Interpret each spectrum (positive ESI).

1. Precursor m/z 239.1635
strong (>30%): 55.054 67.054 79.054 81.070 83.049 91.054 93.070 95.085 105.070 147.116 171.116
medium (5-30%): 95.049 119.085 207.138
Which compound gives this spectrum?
The ion is C14H23O3+. Elutes at 175 s.
Annotated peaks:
- 55.054: C4H7+ (loss of C10H16O3)
- 67.054: C5H7+ (loss of C9H16O3)
- 79.054: C6H7+ (loss of C8H16O3)
- 81.070: C6H9+ (loss of C8H14O3)
- 83.049: C5H7O+ (loss of C9H16O2)
- 91.054: C7H7+ (loss of C7H16O3)
- 93.070: C7H9+ (loss of C7H14O3)
- 95.049: C6H7O+ (loss of C8H16O2)
- 95.085: C7H11+ (loss of C7H12O3)
- 105.070: C8H9+ (loss of C6H14O3)
- 119.085: C9H11+ (loss of C5H12O3)
- 147.116: C11H15+ (loss of C3H8O3)
- 171.116: C13H15+ (loss of CH8O3)
- 207.138: C13H19O2+ (loss of CH4O)

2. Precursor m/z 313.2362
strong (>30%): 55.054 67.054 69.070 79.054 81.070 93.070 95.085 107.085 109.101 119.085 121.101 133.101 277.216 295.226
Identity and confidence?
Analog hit: FA 18:2;O3 | [M+H-H2O]+ | delta +2.0157 | +H2. Ion formula C18H33O4+. Reads as two more hydrogens (a reduced form). The formula is firmer than the structure. Elutes at 158 s.
Annotated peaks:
- 55.054: C4H7+
- 67.054: C5H7+
- 69.070: C5H9+
- 79.054: C6H7+
- 81.070: C6H9+
- 93.070: C7H9+
- 95.085: C7H11+
- 107.085: C8H11+
- 109.101: C8H13+
- 119.085: C9H11+ (loss of C9H22O4)
- 121.101: C9H13+ (loss of C9H20O4)
- 133.101: C10H13+ (loss of C8H20O4)
- 277.216: C18H29O2+ (loss of 2 H2O)
- 295.226: C18H31O3+ (loss of H2O)

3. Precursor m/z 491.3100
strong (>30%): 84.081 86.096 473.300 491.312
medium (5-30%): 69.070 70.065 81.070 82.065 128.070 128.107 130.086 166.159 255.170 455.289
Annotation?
Tentative composition C27H43N2O6+. Elutes at 158 s.
Annotated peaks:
- 69.070: C5H9+
- 70.065: C4H8N+
- 81.070: C6H9+
- 82.065: C5H8N+
- 84.081: C5H10N+
- 86.096: C5H12N+
- 128.070: C6H10NO2+
- 128.107: C7H14NO+
- 130.086: C6H12NO2+
- 166.159: C11H20N+
- 255.170: C13H23N2O3+
- 455.289: C27H39N2O4+ (loss of 2 H2O)
- 473.300: C27H41N2O5+ (loss of H2O)
- 491.312: C27H43N2O6+ precursor

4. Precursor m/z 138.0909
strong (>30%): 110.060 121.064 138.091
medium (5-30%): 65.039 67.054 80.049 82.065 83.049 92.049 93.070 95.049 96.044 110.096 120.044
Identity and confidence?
The ion is C8H12NO+. Elutes at 182 s.
Annotated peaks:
- 65.039: C5H5+ (loss of C3H7NO)
- 67.054: C5H7+ (loss of C3H5NO)
- 80.049: C5H6N+ (loss of C3H6O)
- 82.065: C5H8N+ (loss of C3H4O)
- 83.049: C5H7O+ (loss of C3H5N)
- 92.049: C6H6N+ (loss of C2H6O)
- 93.070: C7H9+ (loss of CH3NO)
- 95.049: C6H7O+ (loss of C2H5N)
- 96.044: C5H6NO+ (loss of C3H6)
- 110.060: C6H8NO+ (loss of C2H4)
- 110.096: C7H12N+ (loss of CO)
- 121.064: C8H9O+ (loss of NH3)
- 138.091: C8H12NO+ precursor

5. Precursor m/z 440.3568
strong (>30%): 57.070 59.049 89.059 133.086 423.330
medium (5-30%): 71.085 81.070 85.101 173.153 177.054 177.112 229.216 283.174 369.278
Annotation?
Likely formula C22H46O7 ([M+NH4]+, ion C22H50NO7+). Elutes at 179 s.
Annotated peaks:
- 57.070: C4H9+
- 59.049: C3H7O+
- 71.085: C5H11+
- 81.070: C6H9+
- 85.101: C6H13+
- 89.059: C4H9O2+
- 133.086: C6H13O3+
- 173.153: C10H21O2+
- 177.112: C8H17O4+
- 229.216: C14H29O2+
- 283.174: C12H27O7+ (loss of C10H23N)
- 423.330: C22H47O7+ (loss of NH3)
Ranked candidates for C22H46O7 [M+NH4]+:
- CCCCCCCCCCOCCOCCOCCOCCOCCOCCO 0.44
- CC(C)CCCCCCCOCCOCCOCCOCCOCCOCCO 0.07
- none of these 0.49

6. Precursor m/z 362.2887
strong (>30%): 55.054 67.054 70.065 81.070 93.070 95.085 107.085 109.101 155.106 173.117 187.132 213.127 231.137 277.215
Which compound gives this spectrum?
The ion is C19H40NO5+. Likely class: Fatty Acyls. Elutes at 167 s.
Annotated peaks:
- 55.054: C4H7+
- 67.054: C5H7+
- 81.070: C6H9+
- 93.070: C7H9+
- 95.085: C7H11+
- 107.085: C8H11+
- 109.101: C8H13+
- 155.106: C9H15O2+
- 173.117: C9H17O3+ (loss of C10H23NO2)
- 187.132: C10H19O3+ (loss of C9H21NO2)
- 277.215: C18H29O2+ (loss of CH11NO3)

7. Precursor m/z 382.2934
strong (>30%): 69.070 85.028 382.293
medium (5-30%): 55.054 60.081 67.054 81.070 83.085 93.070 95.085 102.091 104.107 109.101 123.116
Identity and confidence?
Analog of CAR 18:2; mass difference -42.0470, -C3H6. Formula C22H39NO4, [M+H]+. Treat the relationship as a lead only. Elutes at 165 s.
Annotated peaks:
- 55.054: C4H7+
- 60.081: C3H10N+
- 67.054: C5H7+
- 69.070: C5H9+
- 81.070: C6H9+
- 83.085: C6H11+
- 85.028: C4H5O2+
- 95.085: C7H11+
- 109.101: C8H13+
- 123.116: C9H15+
- 382.293: C22H40NO4+ precursor

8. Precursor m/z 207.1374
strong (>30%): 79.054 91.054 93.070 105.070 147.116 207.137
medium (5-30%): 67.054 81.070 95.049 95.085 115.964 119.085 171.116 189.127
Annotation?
The ion is C13H19O2+. Elutes at 175 s.
Annotated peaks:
- 67.054: C5H7+ (loss of C8H12O2)
- 79.054: C6H7+ (loss of C7H12O2)
- 81.070: C6H9+ (loss of C7H10O2)
- 91.054: C7H7+ (loss of C6H12O2)
- 93.070: C7H9+ (loss of C6H10O2)
- 95.049: C6H7O+ (loss of C7H12O)
- 95.085: C7H11+ (loss of C6H8O2)
- 105.070: C8H9+ (loss of C5H10O2)
- 119.085: C9H11+ (loss of C4H8O2)
- 147.116: C11H15+ (loss of C2H4O2)
- 171.116: C13H15+ (loss of 2 H2O)
- 189.127: C13H17O+ (loss of H2O)
- 207.137: C13H19O2+ precursor

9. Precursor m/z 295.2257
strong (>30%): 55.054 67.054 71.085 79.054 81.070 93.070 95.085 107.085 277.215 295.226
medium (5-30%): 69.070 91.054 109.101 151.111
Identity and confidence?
FA 18:3;O, C18H30O3, [M+H]+ (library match). Only the carbons, unsaturation and extra oxygens of the chain are known. Elutes at 186 s.
Annotated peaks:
- 55.054: C4H7+
- 67.054: C5H7+
- 69.070: C5H9+
- 71.085: C5H11+
- 79.054: C6H7+
- 81.070: C6H9+
- 91.054: C7H7+
- 93.070: C7H9+
- 95.085: C7H11+
- 107.085: C8H11+ (loss of C10H20O3)
- 109.101: C8H13+ (loss of C10H18O3)
- 151.111: C10H15O+ (loss of C8H16O2)
- 277.215: C18H29O2+ (loss of H2O)
- 295.226: C18H31O3+ precursor

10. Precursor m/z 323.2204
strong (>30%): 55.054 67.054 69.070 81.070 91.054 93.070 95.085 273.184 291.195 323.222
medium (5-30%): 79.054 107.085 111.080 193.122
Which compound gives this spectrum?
The ion is C19H31O4+. Elutes at 181 s.
Annotated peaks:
- 55.054: C4H7+
- 67.054: C5H7+
- 69.070: C5H9+
- 79.054: C6H7+
- 81.070: C6H9+
- 91.054: C7H7+
- 93.070: C7H9+
- 95.085: C7H11+
- 107.085: C8H11+
- 111.080: C7H11O+
- 193.122: C12H17O2+ (loss of C7H14O2)
- 273.184: C18H25O2+ (loss of CH6O2)
- 291.195: C18H27O3+ (loss of CH4O)
- 323.222: C19H31O4+ precursor

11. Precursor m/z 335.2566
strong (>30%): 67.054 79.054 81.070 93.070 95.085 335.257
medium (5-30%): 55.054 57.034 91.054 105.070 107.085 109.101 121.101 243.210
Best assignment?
The ion is C21H35O3+. Elutes at 174 s.
Annotated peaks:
- 55.054: C4H7+
- 57.034: C3H5O+
- 67.054: C5H7+
- 79.054: C6H7+
- 81.070: C6H9+
- 91.054: C7H7+
- 93.070: C7H9+
- 95.085: C7H11+
- 105.070: C8H9+
- 107.085: C8H11+
- 109.101: C8H13+
- 121.101: C9H13+
- 243.210: C18H27+ (loss of C3H8O3)
- 335.257: C21H35O3+ precursor

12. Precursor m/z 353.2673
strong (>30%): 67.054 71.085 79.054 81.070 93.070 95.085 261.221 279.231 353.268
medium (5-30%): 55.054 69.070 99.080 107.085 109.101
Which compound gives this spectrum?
The ion is C21H37O4+. Elutes at 178 s.
Annotated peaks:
- 55.054: C4H7+
- 67.054: C5H7+
- 69.070: C5H9+
- 71.085: C5H11+
- 79.054: C6H7+
- 81.070: C6H9+
- 93.070: C7H9+
- 95.085: C7H11+
- 99.080: C6H11O+
- 107.085: C8H11+
- 109.101: C8H13+
- 261.221: C18H29O+ (loss of C3H8O3)
- 279.231: C18H31O2+ (loss of C3H6O2)
- 353.268: C21H37O4+ precursor

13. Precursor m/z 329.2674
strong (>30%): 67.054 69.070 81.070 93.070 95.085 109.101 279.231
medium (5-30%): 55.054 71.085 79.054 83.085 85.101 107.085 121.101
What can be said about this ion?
Likely formula C19H36O4 ([M+H]+, ion C19H37O4+). Elutes at 180 s.
Annotated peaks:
- 55.054: C4H7+
- 67.054: C5H7+
- 69.070: C5H9+
- 71.085: C5H11+
- 79.054: C6H7+
- 81.070: C6H9+
- 83.085: C6H11+
- 85.101: C6H13+
- 93.070: C7H9+
- 95.085: C7H11+
- 107.085: C8H11+
- 109.101: C8H13+
- 121.101: C9H13+
- 279.231: C18H31O2+ (loss of CH6O2)

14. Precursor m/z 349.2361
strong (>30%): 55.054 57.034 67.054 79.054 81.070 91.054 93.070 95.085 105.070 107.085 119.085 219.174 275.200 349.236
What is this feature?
The ion is C21H33O4+. Elutes at 172 s.
Annotated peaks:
- 55.054: C4H7+
- 57.034: C3H5O+
- 67.054: C5H7+
- 79.054: C6H7+
- 81.070: C6H9+
- 91.054: C7H7+
- 93.070: C7H9+
- 95.085: C7H11+
- 105.070: C8H9+
- 107.085: C8H11+
- 119.085: C9H11+
- 219.174: C15H23O+ (loss of C6H10O3)
- 275.200: C18H27O2+ (loss of C3H6O2)
- 349.236: C21H33O4+ precursor

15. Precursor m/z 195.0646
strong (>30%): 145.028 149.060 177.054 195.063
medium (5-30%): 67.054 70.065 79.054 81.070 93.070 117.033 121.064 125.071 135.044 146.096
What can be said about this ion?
C10H11O4+ fits the precursor and fragments; [M+H]+ of C10H10O4. Structure not assigned. Elutes at 208 s.
Annotated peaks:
- 67.054: C5H7+ (loss of C5H4O4)
- 79.054: C6H7+ (loss of C4H4O4)
- 81.070: C6H9+ (loss of C4H2O4)
- 93.070: C7H9+ (loss of C3H2O4)
- 117.033: C8H5O+ (loss of C2H6O3)
- 121.064: C8H9O+ (loss of C2H2O3)
- 135.044: C8H7O2+ (loss of C2H4O2)
- 145.028: C9H5O2+ (loss of CH6O2)
- 149.060: C9H9O2+ (loss of CH2O2)
- 177.054: C10H9O3+ (loss of H2O)
- 195.063: C10H11O4+ precursor

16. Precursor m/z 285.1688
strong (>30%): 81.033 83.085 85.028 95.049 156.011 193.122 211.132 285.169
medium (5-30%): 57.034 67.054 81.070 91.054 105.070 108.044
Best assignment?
The ion is C15H25O5+. Elutes at 170 s.
Annotated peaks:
- 57.034: C3H5O+
- 67.054: C5H7+
- 81.033: C5H5O+
- 81.070: C6H9+
- 83.085: C6H11+
- 85.028: C4H5O2+
- 91.054: C7H7+ (loss of C8H18O5)
- 95.049: C6H7O+ (loss of C9H18O4)
- 105.070: C8H9+ (loss of C7H16O5)
- 193.122: C12H17O2+ (loss of C3H8O3)
- 211.132: C12H19O3+ (loss of C3H6O2)
- 285.169: C15H25O5+ precursor

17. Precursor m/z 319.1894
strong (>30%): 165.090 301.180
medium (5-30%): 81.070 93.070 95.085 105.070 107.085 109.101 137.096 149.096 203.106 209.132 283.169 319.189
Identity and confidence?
Likely formula C19H26O4 ([M+H]+, ion C19H27O4+). Elutes at 164 s.
Annotated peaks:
- 81.070: C6H9+
- 93.070: C7H9+
- 95.085: C7H11+
- 105.070: C8H9+
- 107.085: C8H11+
- 109.101: C8H13+
- 137.096: C9H13O+ (loss of C10H14O3)
- 149.096: C10H13O+ (loss of C9H14O3)
- 165.090: C10H13O2+ (loss of C9H14O2)
- 203.106: C13H15O2+ (loss of C6H12O2)
- 209.132: C16H17+ (loss of C3H10O4)
- 283.169: C19H23O2+ (loss of 2 H2O)
- 301.180: C19H25O3+ (loss of H2O)
- 319.189: C19H27O4+ precursor
Ranked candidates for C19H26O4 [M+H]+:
- Cc1c(C)c2c(c(C)c1O)C=CC(C)(CCCC(C)C(=O)O)O2 (in silico) 0.12
- none of these 0.88

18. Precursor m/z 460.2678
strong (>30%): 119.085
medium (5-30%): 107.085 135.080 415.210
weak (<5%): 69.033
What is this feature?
Level 4: C26H38NO6+. Elutes at 172 s.
Annotated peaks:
- 69.033: C4H5O+
- 107.085: C8H11+
- 119.085: C9H11+
- 135.080: C9H11O+
- 415.210: C24H31O6+ (loss of C2H7N)

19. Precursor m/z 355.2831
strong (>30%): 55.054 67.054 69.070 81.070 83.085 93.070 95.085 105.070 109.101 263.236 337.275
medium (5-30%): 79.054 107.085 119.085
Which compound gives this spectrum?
[M+H]+ of C21H38O4. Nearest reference: MG 18:2; the fit is partial. Elutes at 174 s.
Annotated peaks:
- 79.054: C6H7+
- 81.070: C6H9+
- 83.085: C6H11+
- 93.070: C7H9+
- 95.085: C7H11+
- 105.070: C8H9+
- 107.085: C8H11+
- 109.101: C8H13+
- 119.085: C9H11+
- 263.236: C18H31O+ (loss of C3H8O3)

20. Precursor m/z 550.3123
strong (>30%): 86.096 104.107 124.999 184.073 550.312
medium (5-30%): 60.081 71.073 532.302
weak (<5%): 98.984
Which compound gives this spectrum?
The ion is C26H49NO9P+. Elutes at 160 s.
Annotated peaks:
- 60.081: C3H10N+
- 86.096: C5H12N+
- 98.984: H4O4P+
- 104.107: C5H14NO+
- 124.999: C2H6O4P+
- 184.073: C5H15NO4P+
- 532.302: C26H47NO8P+ (loss of H2O)
- 550.312: C26H49NO9P+ precursor

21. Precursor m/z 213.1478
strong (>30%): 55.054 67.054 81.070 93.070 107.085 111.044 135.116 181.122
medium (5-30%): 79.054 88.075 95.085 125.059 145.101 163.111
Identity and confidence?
Precursor ion composition C12H21O3+; no structure assigned. Elutes at 174 s.
Annotated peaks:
- 55.054: C4H7+ (loss of C8H14O3)
- 67.054: C5H7+ (loss of C7H14O3)
- 79.054: C6H7+ (loss of C6H14O3)
- 81.070: C6H9+ (loss of C6H12O3)
- 93.070: C7H9+ (loss of C5H12O3)
- 95.085: C7H11+ (loss of C5H10O3)
- 107.085: C8H11+ (loss of C4H10O3)
- 111.044: C6H7O2+ (loss of C6H14O)
- 125.059: C7H9O2+ (loss of C5H12O)
- 135.116: C10H15+ (loss of C2H6O3)
- 145.101: C11H13+ (loss of CH8O3)
- 163.111: C11H15O+ (loss of CH6O2)
- 181.122: C11H17O2+ (loss of CH4O)

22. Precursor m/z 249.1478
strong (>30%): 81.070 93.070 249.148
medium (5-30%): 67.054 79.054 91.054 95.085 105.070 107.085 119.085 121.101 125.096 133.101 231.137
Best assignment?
The ion is C15H21O3+. Elutes at 159 s.
Annotated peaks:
- 67.054: C5H7+ (loss of C10H14O3)
- 79.054: C6H7+ (loss of C9H14O3)
- 81.070: C6H9+ (loss of C9H12O3)
- 91.054: C7H7+ (loss of C8H14O3)
- 93.070: C7H9+ (loss of C8H12O3)
- 95.085: C7H11+ (loss of C8H10O3)
- 105.070: C8H9+ (loss of C7H12O3)
- 107.085: C8H11+ (loss of C7H10O3)
- 119.085: C9H11+ (loss of C6H10O3)
- 121.101: C9H13+ (loss of C6H8O3)
- 125.096: C8H13O+ (loss of C7H8O2)
- 133.101: C10H13+ (loss of C5H8O3)
- 231.137: C15H19O2+ (loss of H2O)
- 249.148: C15H21O3+ precursor

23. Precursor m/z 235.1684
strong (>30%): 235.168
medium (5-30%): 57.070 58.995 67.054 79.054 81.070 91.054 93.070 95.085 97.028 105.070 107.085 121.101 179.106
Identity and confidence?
The ion is C15H23O2+. Elutes at 181 s.
Annotated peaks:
- 57.070: C4H9+ (loss of C11H14O2)
- 67.054: C5H7+ (loss of C10H16O2)
- 79.054: C6H7+ (loss of C9H16O2)
- 81.070: C6H9+ (loss of C9H14O2)
- 91.054: C7H7+ (loss of C8H16O2)
- 93.070: C7H9+ (loss of C8H14O2)
- 95.085: C7H11+ (loss of C8H12O2)
- 97.028: C5H5O2+ (loss of C10H18)
- 105.070: C8H9+ (loss of C7H14O2)
- 107.085: C8H11+ (loss of C7H12O2)
- 121.101: C9H13+ (loss of C6H10O2)
- 179.106: C11H15O2+ (loss of C4H8)
- 235.168: C15H23O2+ precursor

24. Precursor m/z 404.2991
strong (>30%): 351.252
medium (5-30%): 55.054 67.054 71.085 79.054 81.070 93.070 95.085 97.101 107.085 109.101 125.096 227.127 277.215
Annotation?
Likely formula C21H38O6 ([M+NH4]+, ion C21H42NO6+). Elutes at 164 s.
Annotated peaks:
- 55.054: C4H7+
- 67.054: C5H7+
- 71.085: C5H11+
- 79.054: C6H7+
- 81.070: C6H9+
- 93.070: C7H9+
- 95.085: C7H11+
- 97.101: C7H13+
- 107.085: C8H11+
- 109.101: C8H13+
- 125.096: C8H13O+
- 277.215: C18H29O2+ (loss of C3H13NO4)
- 351.252: C21H35O4+ (loss of 2 H2O + NH3)

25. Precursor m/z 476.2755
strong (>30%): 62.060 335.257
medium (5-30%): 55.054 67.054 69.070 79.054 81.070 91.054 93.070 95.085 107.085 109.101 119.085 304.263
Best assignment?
Lipid: LPE 18:3 (C23H42NO7P, [M+H]+). The chain is known only by its carbons and double bonds. Elutes at 170 s.
Annotated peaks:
- 55.054: C4H7+
- 62.060: C2H8NO+
- 67.054: C5H7+
- 69.070: C5H9+
- 79.054: C6H7+
- 81.070: C6H9+
- 91.054: C7H7+
- 93.070: C7H9+
- 95.085: C7H11+
- 107.085: C8H11+
- 109.101: C8H13+
- 119.085: C9H11+
- 304.263: C20H34NO+ (loss of C3H9O6P)
- 335.257: C21H35O3+ (loss of C2H8NO4P)

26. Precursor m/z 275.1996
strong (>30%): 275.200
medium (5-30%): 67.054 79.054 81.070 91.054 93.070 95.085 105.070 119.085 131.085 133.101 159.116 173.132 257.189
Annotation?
The ion is C18H27O2+. Elutes at 171 s.
Annotated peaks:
- 67.054: C5H7+
- 79.054: C6H7+ (loss of C12H20O2)
- 81.070: C6H9+ (loss of C12H18O2)
- 91.054: C7H7+ (loss of C11H20O2)
- 93.070: C7H9+ (loss of C11H18O2)
- 95.085: C7H11+ (loss of C11H16O2)
- 105.070: C8H9+ (loss of C10H18O2)
- 119.085: C9H11+ (loss of C9H16O2)
- 131.085: C10H11+ (loss of C8H16O2)
- 133.101: C10H13+ (loss of C8H14O2)
- 159.116: C12H15+ (loss of C6H12O2)
- 173.132: C13H17+ (loss of C5H10O2)
- 257.189: C18H25O+ (loss of H2O)
- 275.200: C18H27O2+ precursor

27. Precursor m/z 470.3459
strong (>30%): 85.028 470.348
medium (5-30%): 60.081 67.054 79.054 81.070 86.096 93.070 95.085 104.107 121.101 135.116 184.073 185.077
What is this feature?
acylcarnitine; CAR 19:2;O2; C26H47NO6; [M+H]+. The places of the oxygens and of any double bond are not determined. Elutes at 169 s.
Annotated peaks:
- 60.081: C3H10N+
- 67.054: C5H7+
- 79.054: C6H7+
- 81.070: C6H9+
- 85.028: C4H5O2+
- 86.096: C5H12N+
- 93.070: C7H9+
- 95.085: C7H11+
- 104.107: C5H14NO+
- 121.101: C9H13+
- 135.116: C10H15+
- 184.073: C9H12O4+•
- 470.348: C26H48NO6+ precursor

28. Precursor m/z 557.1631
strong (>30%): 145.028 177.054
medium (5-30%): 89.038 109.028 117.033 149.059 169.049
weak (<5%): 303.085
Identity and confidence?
The ion is C28H29O12+. Likely class: Cinnamic acids and derivatives. Elutes at 160 s.
Annotated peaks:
- 89.038: C7H5+
- 109.028: C6H5O2+
- 117.033: C8H5O+
- 145.028: C9H5O2+
- 149.059: C9H9O2+
- 169.049: C8H9O4+
- 177.054: C10H9O3+
- 303.085: C16H15O6+

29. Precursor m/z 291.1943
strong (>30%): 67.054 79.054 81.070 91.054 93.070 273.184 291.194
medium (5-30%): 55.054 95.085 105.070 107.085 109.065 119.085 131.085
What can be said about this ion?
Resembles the [M+H-H2O]+ spectrum of FA 18:3;O2 (m/z 293.2111); the precursor differs by -H2. Ion formula C18H27O3+. The scaffold is a hypothesis. Elutes at 164 s.
Annotated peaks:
- 55.054: C4H7+
- 67.054: C5H7+
- 79.054: C6H7+
- 81.070: C6H9+
- 91.054: C7H7+
- 93.070: C7H9+ (loss of C11H18O3)
- 95.085: C7H11+ (loss of C11H16O3)
- 105.070: C8H9+ (loss of C10H18O3)
- 107.085: C8H11+ (loss of C10H16O3)
- 109.065: C7H9O+ (loss of C11H18O2)
- 119.085: C9H11+ (loss of C9H16O3)
- 131.085: C10H11+ (loss of C8H16O3)
- 273.184: C18H25O2+ (loss of H2O)
- 291.194: C18H27O3+ precursor

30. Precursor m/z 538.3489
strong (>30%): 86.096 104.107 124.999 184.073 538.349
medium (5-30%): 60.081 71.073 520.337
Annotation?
Lipid LPC 18:1;O (C26H52NO8P, [M+H]+); chains and positions are not fixed. Elutes at 163 s.
Annotated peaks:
- 60.081: C3H10N+
- 86.096: C5H12N+
- 104.107: C5H14NO+
- 124.999: C2H6O4P+
- 184.073: C5H15NO4P+
- 520.337: C26H51NO7P+ (loss of H2O)
- 538.349: C26H53NO8P+ precursor

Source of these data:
Species: Mus musculus
Instrument: Q Exactive
Study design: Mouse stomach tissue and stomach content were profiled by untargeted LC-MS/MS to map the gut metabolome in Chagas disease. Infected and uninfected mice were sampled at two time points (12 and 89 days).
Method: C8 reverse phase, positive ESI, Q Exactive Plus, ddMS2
Material: stomach tissue
Data set: Mice GIMap Stomach Positive
